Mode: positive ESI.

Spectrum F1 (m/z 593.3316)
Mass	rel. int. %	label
299.138	37	C17H19N2O3+
301.153	20	C17H21N2O3+
343.164	13	C19H23N2O4+
344.171	40	C19H24N2O4+•
466.232	100	C26H32N3O5+
467.236	42
468.248	67	C26H34N3O5+
469.250	22
591.315	24
593.331	50	C33H45N4O6+ (precursor)
Ion C33H45N4O6+, likely [M+H]+ of C33H44N4O6; structure open. Class: Tetrapyrroles and derivatives. tR 3.3 min.
Chance of each structure for C33H44N4O6 [M+H]+: C=CC1=C(C)C(Cc2[nH]c(Cc3[nH]c(CC4NC(=O)C(C)C4CC)c(C)c3CCC(=O)O)c(CCC(=O)O)c2C)NC1=O, p=30%; CCC=C(C)C(Cc1[nH]c(C=C2N=C(CC3NC(=O)C(C)=C3CC)C(C)=C2CCC(=O)O)c(CCC(=O)O)c1C)NC=O, p=5%; something else, p=65%

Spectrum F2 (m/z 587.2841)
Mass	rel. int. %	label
297.122	9	C17H17N2O3+
299.138	27	C17H19N2O3+
346.189	10	C22H24N3O+
348.205	16	C22H26N3O+
406.212	15	C24H28N3O3+
421.234	14	C25H31N3O3+•
462.198	10
464.217	67	C26H30N3O5+
465.222	49
466.232	100	C26H32N3O5+
Ion C33H39N4O6+, likely [M+H]+ of C33H38N4O6; structure open. Class: Tetrapyrroles and derivatives. tR 3.4 min.
Chance of each structure for C33H38N4O6 [M+H]+: C=CC1=C(C)C(Cc2[nH]c(C=c3[nH]c(=CC4=NC(=O)C(C)C4=CC)c(C)c3CCC(=O)O)c(CCC(=O)O)c2C)NC1=O, p=22%; something else, p=78%

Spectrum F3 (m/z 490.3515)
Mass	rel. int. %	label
162.132	12
165.090	14	C10H13O2+
255.210	18	C19H27+
273.220	49	C19H29O+
383.293	29	C26H39O2+
412.319	24	C27H42NO2+
430.330	100	C27H44NO3+
431.332	24
472.339	17	C29H46NO4+
490.352	41	C29H48NO5+ (precursor)
Ion C29H48NO5+, likely [M+H]+ of C29H47NO5; structure open. tR 3.4 min.
Chance of each structure for C29H47NO5 [M+H]+: CC(=O)OC1CC(CO)CNC12OC1CC3C4CCC5CC(O)CCC5(C)C4CCC3(C)C1C2C (in silico), p=15%; CC(=O)OC1CCC2(C)C(CCC3C2CCC2(C)C3CC3OC4(NCC(CO)CC4O)C(C)C32)C1 (in silico), p=3%; something else, p=82%

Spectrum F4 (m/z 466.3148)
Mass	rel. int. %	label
158.080	35	C7H12NO3+
199.147	27	C15H19+
209.134	31
211.147	24	C16H19+
213.163	32	C16H21+
227.143	33	C16H19O+
319.240	50	C24H31+
337.251	90	C24H33O+
338.256	27
412.283	100	C26H38NO3+
[M+H]+ of C26H43NO6. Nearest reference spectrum glycocholic acid, CC(CCC(O)=NCC(=O)O)C1CCC2C3C(O)CC4CC(O)CCC4(C)C3CC(O)C12C; the fit is partial, so an isomer is as likely. Could also be glycohyocholic acid (CC(CCC(=O)NCC(=O)O)C1CCC2C3C(O)C(O)C4CC(O)CCC4(C)C3CCC12C). tR 3.6 min.

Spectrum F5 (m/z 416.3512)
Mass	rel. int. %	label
105.071	4
147.117	6	C11H15+
161.132	26	C12H17+
162.137	7
255.209	15	C19H27+
256.216	4
273.220	25	C19H29O+
398.340	23	C27H44NO+
399.340	6
416.351	100	C27H46NO2+ (precursor)
C27H45NO2, [M+H]+: Tomatidine or an isomer (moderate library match). C1(C)C2C(CC3C4CCC5CC(O)CCC5(C)C4CCC32C)OC12CCC(C)CN2. tR 3.9 min.

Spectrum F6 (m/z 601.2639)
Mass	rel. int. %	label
166.086	5	C9H12NO2+
255.110	4
271.149	4	C9H23N2O7+
285.124	9
299.139	100	C17H19N2O3+
300.141	29
301.153	8	C17H21N2O3+
303.133	14	C16H19N2O4+
Ion C33H37N4O7+, likely [M+H]+ of C33H36N4O7; structure open. tR 4.0 min.

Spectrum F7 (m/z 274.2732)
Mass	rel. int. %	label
102.091	4	C5H12NO+
106.085	10	C4H12NO2+
133.106	3
170.969	3
212.236	3	C14H30N+
213.238	3
230.247	4	C14H32NO+
256.262	21	C16H34NO+
257.267	7
274.273	100	C16H36NO2+ (precursor)
Composition C16H36NO2+; not identified further. tR 4.1 min.
Chance of each structure: Palmitic acid, CCCCCCCCCCCCCCCC(=O)O as [M+NH4]+, p=30%; Lauryldiethanolamine, CCCCCCCCCCCCN(CCO)CCO as [M+H]+, p=10%; something else, p=60%

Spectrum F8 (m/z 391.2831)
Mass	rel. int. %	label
145.101	52	C11H13+
147.116	57	C11H15+
159.116	46	C12H15+
161.132	44	C12H17+
213.163	39	C16H21+
215.178	64	C16H23+
309.255	68
327.267	71	C23H35O+
337.250	72	C24H33O+
355.262	100	C24H35O2+
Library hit: 12-Ketolithocholic acid; C24H38O4; [M+H]+; CC(CCC(=O)O)C1CCC2C3CCC4CC(O)CCC4(C)C3CC(=O)C12C. tR 4.5 min.

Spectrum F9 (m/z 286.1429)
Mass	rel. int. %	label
115.054	22	C9H7+
135.044	44	C8H7O2+
136.048	7
143.049	28	C10H7O+
159.042	8
171.044	24	C11H7O2+
173.060	15	C11H9O2+
201.054	100	C12H9O3+
202.058	13
286.144	11	C17H20NO3+ (precursor)
Composition C17H20NO3+; not identified further. tR 4.7 min.

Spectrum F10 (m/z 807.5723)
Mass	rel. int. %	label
415.281	100	C24H40NaO4+
416.284	22
417.289	5
433.292	12	C24H42NaO5+
434.291	6
437.192	4	C24H30NaO6+
Composition C48H80NaO8+; not identified further. Class: Steroids and steroid derivatives. tR 5.4 min.

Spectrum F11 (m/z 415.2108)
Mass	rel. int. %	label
103.059	8
105.070	12	C8H9+
119.085	100	C9H11+
133.065	53	C9H9O+
135.078	19
157.099	10
187.114	8
241.180	8	C14H25O3+
307.128	10
313.200	8
Composition C24H31O6+; not identified further. tR 6.1 min.

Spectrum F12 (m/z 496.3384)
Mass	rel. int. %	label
104.107	16	C5H14NO+
124.999	7	C2H6O4P+
184.073	100	C5H15NO4P+
185.076	6
313.272	5	C19H37O3+
478.328	4	C24H49NO6P+
496.337	15	C24H51NO7P+ (precursor)
LPC 16:0, C24H50NO7P, [M+H]+; lysophosphatidylcholine by its class-specific fragments. tR 6.3 min.

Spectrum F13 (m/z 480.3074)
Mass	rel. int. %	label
98.983	11	H4O4P+
135.117	10	C10H15+
165.090	11	C10H13O2+
216.062	10	C5H15NO6P+
265.250	11
267.154	10
308.291	15
315.227	10
339.287	100	C21H39O3+
340.296	23
[M+H]+ of LPE 18:1, C23H46NO7P (rule-based lipid annotation). tR 6.5 min.

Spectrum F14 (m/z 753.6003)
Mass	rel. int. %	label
149.133	14	C11H17+
163.148	13	C12H19+
195.137	19	C12H19O2+
223.167	14
263.199	17	C17H27O2+
323.272	17	C24H35+
341.282	20	C24H37O+
342.285	11
359.293	100	C24H39O2+
360.296	27
Composition C48H81O6+; not identified further. tR 7.2 min.

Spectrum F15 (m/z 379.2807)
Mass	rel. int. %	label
95.049	37	C6H7O+
113.059	100	C6H9O2+
119.084	22	C9H11+
133.101	28	C10H13+
145.103	24
147.114	57
219.212	28
295.133	23
297.152	24
377.262	29
[M+Na]+ of MG 18:1, C21H40O4. This ion alone may not settle the call. tR 9.3 min.

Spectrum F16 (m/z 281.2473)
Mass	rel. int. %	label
95.086	85	C7H11+
105.070	98	C8H9+
107.086	62	C8H11+
109.102	70
119.085	62	C9H11+
133.101	89	C10H13+
147.117	100	C11H15+
149.023	56
149.132	57	C11H17+
161.132	81
Composition C18H33O2+; not identified further. tR 9.5 min.

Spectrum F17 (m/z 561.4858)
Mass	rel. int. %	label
109.099	47
119.085	42	C9H11+
123.115	36
161.132	60	C12H17+
163.148	51	C12H19+
179.142	52	C12H19O+
179.179	37	C13H23+
245.226	72	C18H29+
263.236	100	C18H31O+
561.484	63	C36H65O4+ (precursor)
Composition C36H65O4+; not identified further. tR 9.6 min.

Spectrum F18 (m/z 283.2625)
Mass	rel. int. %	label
93.070	47	C7H9+
97.065	51	C6H9O+
107.085	100	C8H11+
109.100	85	C8H13+
121.100	69	C9H13+
135.117	97	C10H15+
149.132	72	C11H17+
153.126	61
163.147	68
177.162	45
Composition C18H35O2+; not identified further. tR 10.5 min.

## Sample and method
Source: Homo sapiens
Acquired on: maXis
Preparation in this study: C18 reversed-phase LC-MS/MS, positive polarity, maXis instrument.
Method: C18 LC-MS/MS, positive mode, maXis
Clinical group: inflammatory bowel disease
Material: stool
Dataset: IBD Biobank Stool Samples - C18-LC-MS/MS Positive Polarity
